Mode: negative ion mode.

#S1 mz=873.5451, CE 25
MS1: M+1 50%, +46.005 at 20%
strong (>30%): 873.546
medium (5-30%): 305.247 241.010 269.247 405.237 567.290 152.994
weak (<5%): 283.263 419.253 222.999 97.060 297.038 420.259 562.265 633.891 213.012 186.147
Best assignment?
phosphatidylinositol; PI 17:0_20:3; C46H83O13P; [M-H]-. tR 8.9 min.
Fragment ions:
  873.546: C46H82O13P- (precursor)
  567.290: C26H48O11P-
  419.253: C21H40O6P-
  405.237: C20H38O6P-
  305.247: C20H33O2-
  297.038: C16H9O6-
  283.263: C18H35O2-
  269.247: C17H33O2-
  241.010: C6H10O8P-
  222.999: C6H8O7P-
  152.994: C3H6O5P-

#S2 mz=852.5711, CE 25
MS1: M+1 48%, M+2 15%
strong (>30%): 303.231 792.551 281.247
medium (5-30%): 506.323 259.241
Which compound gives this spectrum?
Level 3: PC 18:1_20:4 | C46H82NO8P | [M+HCOO]-. tR 9.2 min.
Fragment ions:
  792.551: C45H79NO8P- (loss of C2H4O2)
  506.323: C25H49NO7P-
  303.231: C20H31O2-
  281.247: C18H33O2-
  259.241: C19H31-

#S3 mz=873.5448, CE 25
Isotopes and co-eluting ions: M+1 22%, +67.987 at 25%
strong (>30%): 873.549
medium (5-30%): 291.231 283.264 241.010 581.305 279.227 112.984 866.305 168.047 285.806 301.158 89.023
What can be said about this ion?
[M-H]- of PI 18:0_19:3, C46H83O13P (rule-based lipid annotation). tR 9.3 min.
Fragment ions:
  873.549: C46H82O13P- (precursor)
  581.305: C27H50O11P-
  301.158: C22H21O-
  291.231: C19H31O2-
  241.010: C6H10O8P-
  89.023: C3H5O3-

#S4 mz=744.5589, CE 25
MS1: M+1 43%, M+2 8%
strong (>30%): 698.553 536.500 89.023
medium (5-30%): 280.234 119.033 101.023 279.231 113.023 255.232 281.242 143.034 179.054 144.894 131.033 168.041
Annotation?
Composition C41H78NO10-; not identified further. tR 9.3 min.
Fragment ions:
  698.553: C40H76NO8- (loss of CH2O2)
  536.500: C34H66NO3-
  279.231: C18H31O2-
  179.054: C6H11O6-
  143.034: C6H7O4-
  131.033: C5H7O4-
  113.023: C5H5O3-
  101.023: C4H5O3-
  89.023: C3H5O3-

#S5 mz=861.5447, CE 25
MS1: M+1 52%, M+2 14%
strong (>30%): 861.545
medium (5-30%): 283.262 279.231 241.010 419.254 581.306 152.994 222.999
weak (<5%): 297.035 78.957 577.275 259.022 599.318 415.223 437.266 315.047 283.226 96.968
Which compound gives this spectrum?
[M-H]- of PI 18:0_18:2, C45H83O13P (rule-based lipid annotation). tR 9.1 min.
Fragment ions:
  861.545: C45H82O13P- (precursor)
  581.306: C27H50O11P-
  577.275: C27H46O11P-
  437.266: C28H37O4-
  419.254: C21H40O6P-
  415.223: C21H36O6P-
  315.047: C9H16O10P-
  297.035: C9H14O9P-
  283.262: C18H35O2-
  279.231: C18H31O2-
  241.010: C6H10O8P-
  222.999: C6H8O7P-
  152.994: C3H6O5P-

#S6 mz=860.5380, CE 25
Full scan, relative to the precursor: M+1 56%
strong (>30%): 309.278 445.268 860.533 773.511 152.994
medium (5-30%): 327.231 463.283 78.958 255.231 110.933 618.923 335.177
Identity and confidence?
PS 20:1_22:6, C48H80NO10P, [M-H]-; phosphatidylserine by its class-specific fragments. tR 8.9 min.
Fragment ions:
  860.533: C48H79NO10P- (precursor)
  463.283: C30H39O4-
  445.268: C23H42O6P-
  335.177: C19H28O3P-
  327.231: C22H31O2-
  309.278: C20H37O2-
  255.231: C16H31O2-
  78.958: O3P-

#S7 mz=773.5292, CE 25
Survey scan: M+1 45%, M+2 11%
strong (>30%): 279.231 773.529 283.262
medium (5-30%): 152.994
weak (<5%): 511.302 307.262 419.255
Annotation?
Lipid: PG 18:0_18:2 (C42H79O10P, [M-H]-). tR 9.4 min.
Fragment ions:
  773.529: C42H78O10P- (precursor)
  283.262: C18H35O2-
  279.231: C18H31O2-
  152.994: C3H6O5P-

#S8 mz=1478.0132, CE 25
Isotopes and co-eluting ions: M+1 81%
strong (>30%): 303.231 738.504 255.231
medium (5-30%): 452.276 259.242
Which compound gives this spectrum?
Composition C82H147N2O16P2-; not identified further. Class: Glycerophospholipids. Another ion of the same compound would help confirm this. tR 9.4 min.
Fragment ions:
  303.231: C20H31O2-
  259.242: C19H31-
  255.231: C16H31O2-

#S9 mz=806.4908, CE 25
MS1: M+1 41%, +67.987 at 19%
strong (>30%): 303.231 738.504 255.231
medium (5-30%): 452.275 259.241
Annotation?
[M-H+HCOONa]- of PE 36:4, C41H74NO8P. Another ion of the same compound would help confirm this. tR 9.3 min.
Fragment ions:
  738.504: C41H73NO8P- (loss of CHNaO2)
  303.231: C20H31O2-
  259.241: C19H31-
  255.231: C16H31O2-

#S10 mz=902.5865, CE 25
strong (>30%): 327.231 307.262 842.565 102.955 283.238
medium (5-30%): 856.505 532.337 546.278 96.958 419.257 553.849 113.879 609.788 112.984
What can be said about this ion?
C51H85NO10P-; most likely C50H84NO8P as [M+HCOO]-. No structure assigned. Class: Glycerophospholipids. tR 8.9 min.
Fragment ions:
  842.565: C49H81NO8P- (loss of C2H4O2)
  546.278: C26H45NO9P-
  419.257: C28H35O3-
  327.231: C22H31O2-
  307.262: C20H35O2-

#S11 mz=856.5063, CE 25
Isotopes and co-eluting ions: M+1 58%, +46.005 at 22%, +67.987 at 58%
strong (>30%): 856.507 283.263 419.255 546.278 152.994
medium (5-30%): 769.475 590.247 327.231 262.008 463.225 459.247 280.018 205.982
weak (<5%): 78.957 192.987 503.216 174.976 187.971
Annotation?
Composition C46H76NNaO10P-; not identified further. Another ion of the same compound would help confirm this. tR 8.9 min.
Fragment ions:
  856.507: C46H76NNaO10P- (precursor)
  463.225: C32H31O3-
  327.231: C22H31O2-
  283.263: C18H35O2-
  280.018: C6H12NNaO8P-
  262.008: C6H10NNaO7P-
  205.982: C3H6NNaO6P-
  192.987: C3H7NaO6P-
  174.976: C3H5NaO5P-

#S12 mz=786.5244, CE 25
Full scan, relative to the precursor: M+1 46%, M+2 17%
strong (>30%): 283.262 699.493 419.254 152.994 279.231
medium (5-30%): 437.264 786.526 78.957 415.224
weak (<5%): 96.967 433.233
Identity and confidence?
Head-group and chain ions give phosphatidylserine: PS 18:0_18:2, C42H78NO10P, [M-H]-. tR 9.4 min.
Fragment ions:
  786.526: C42H77NO10P- (precursor)
  699.493: C39H72O8P- (loss of C3H5NO2)
  437.264: C21H42O7P-
  419.254: C21H40O6P-
  415.224: C28H31O3-
  283.262: C18H35O2-
  279.231: C18H31O2-
  152.994: C3H6O5P-

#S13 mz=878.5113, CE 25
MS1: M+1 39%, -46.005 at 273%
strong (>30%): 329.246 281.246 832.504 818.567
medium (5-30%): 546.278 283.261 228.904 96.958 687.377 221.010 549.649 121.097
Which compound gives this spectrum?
Composition C45H76F3NO10P-; not identified further. Class: Glycerophospholipids. Another ion of the same compound would help confirm this. tR 9.2 min.
Fragment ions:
  832.504: C44H74F3NO8P- (loss of CH2O2)
  687.377: C36H58F2O8P-
  281.246: C18H33O2-

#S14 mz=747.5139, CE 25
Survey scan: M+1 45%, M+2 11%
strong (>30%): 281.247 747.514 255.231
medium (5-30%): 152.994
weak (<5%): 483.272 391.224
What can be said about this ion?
[M-H]- of PG 16:0_18:1, C40H77O10P (rule-based lipid annotation). Double-bond positions are not determined. tR 9.2 min.
Fragment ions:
  747.514: C40H76O10P- (precursor)
  281.247: C18H33O2-
  255.231: C16H31O2-
  152.994: C3H6O5P-

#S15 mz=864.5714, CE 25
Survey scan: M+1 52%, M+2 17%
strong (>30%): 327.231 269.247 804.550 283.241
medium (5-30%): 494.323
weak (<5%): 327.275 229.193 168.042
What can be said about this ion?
Level 3: PC 17:0_22:6 | C47H82NO8P | [M+HCOO]-. tR 9.3 min.
Fragment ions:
  804.550: C46H79NO8P- (loss of C2H4O2)
  327.231: C22H31O2-
  283.241: C21H31-
  269.247: C17H33O2-

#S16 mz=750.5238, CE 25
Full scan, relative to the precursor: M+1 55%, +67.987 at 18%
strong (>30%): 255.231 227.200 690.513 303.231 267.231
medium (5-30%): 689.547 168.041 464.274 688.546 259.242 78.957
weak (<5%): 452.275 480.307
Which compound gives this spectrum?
C39H77NO10P-; most likely C38H76NO8P as [M+HCOO]-. No structure assigned. tR 8.8 min.
Fragment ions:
  480.307: C23H47NO7P-
  464.274: C22H43NO7P-
  452.275: C21H43NO7P-
  303.231: C20H31O2-
  267.231: C17H31O2-
  259.242: C19H31-
  255.231: C16H31O2-
  227.200: C14H27O2-
  168.041: C4H11NO4P-

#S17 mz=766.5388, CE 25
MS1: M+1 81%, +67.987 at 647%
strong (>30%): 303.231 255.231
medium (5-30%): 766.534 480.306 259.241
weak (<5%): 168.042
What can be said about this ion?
Composition C43H77NO8P-; not identified further. Class: Glycerophospholipids. tR 9.0 min.
Fragment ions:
  766.534: C43H77NO8P- (precursor)
  480.306: C23H47NO7P-
  303.231: C20H31O2-
  259.241: C19H31-
  255.231: C16H31O2-

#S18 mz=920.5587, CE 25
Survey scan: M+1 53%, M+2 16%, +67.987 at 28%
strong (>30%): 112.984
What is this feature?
Composition C48H84NNaO12P-; not identified further. Another ion of the same compound would help confirm this. tR 9.1 min.
Fragment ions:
  112.984: C2H2NaO4-

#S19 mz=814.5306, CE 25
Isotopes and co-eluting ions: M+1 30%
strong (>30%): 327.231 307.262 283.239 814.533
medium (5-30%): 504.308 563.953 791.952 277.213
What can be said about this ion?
C47H77NO8P-; most likely C47H78NO8P as [M-H]-. No structure assigned. Class: Glycerophospholipids. tR 9.2 min.
Fragment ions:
  814.533: C47H77NO8P- (precursor)
  504.308: C32H42NO4-
  327.231: C22H31O2-
  307.262: C20H35O2-

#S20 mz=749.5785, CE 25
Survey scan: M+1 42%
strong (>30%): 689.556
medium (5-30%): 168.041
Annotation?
Level 3: SM 34:0;O2 | C39H81N2O6P | [M+HCOO]-. tR 9.3 min.
Fragment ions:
  689.556: C38H78N2O6P- (loss of C2H4O2)
  168.041: C4H11NO4P-

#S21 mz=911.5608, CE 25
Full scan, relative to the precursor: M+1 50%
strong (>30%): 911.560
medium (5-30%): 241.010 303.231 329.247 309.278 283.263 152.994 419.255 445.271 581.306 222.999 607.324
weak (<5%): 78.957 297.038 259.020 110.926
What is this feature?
Level 3: PI 40:5 | C49H85O13P | [M-H]-. tR 9.0 min.
Fragment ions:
  911.560: C49H84O13P- (precursor)
  581.306: C27H50O11P-
  445.271: C30H37O3-
  329.247: C22H33O2-
  309.278: C20H37O2-
  303.231: C20H31O2-
  297.038: C16H9O6-
  283.263: C18H35O2-
  259.020: C6H12O9P-
  241.010: C6H10O8P-
  222.999: C6H8O7P-
  152.994: C3H6O5P-

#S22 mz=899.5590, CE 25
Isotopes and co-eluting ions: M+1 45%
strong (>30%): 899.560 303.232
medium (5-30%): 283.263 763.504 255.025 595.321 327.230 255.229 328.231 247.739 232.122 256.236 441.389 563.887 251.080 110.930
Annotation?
Composition C48H84O13P-; not identified further. Class: Glycerophospholipids. tR 9.1 min.
Fragment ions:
  899.560: C48H84O13P- (precursor)
  595.321: C28H52O11P-
  327.230: C22H31O2-
  303.232: C20H31O2-
  255.025: C7H12O8P-

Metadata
Organism: Mus musculus
Mass spectrometer: Thermo Q Exactive Plus Orbitrap
Time: 16 weeks
Genotype: LBP overexpression knock-in (LBP KI/KI)
Method: negative mode, reversed phase C18
Treatment: normal diet
Material: liver
Sample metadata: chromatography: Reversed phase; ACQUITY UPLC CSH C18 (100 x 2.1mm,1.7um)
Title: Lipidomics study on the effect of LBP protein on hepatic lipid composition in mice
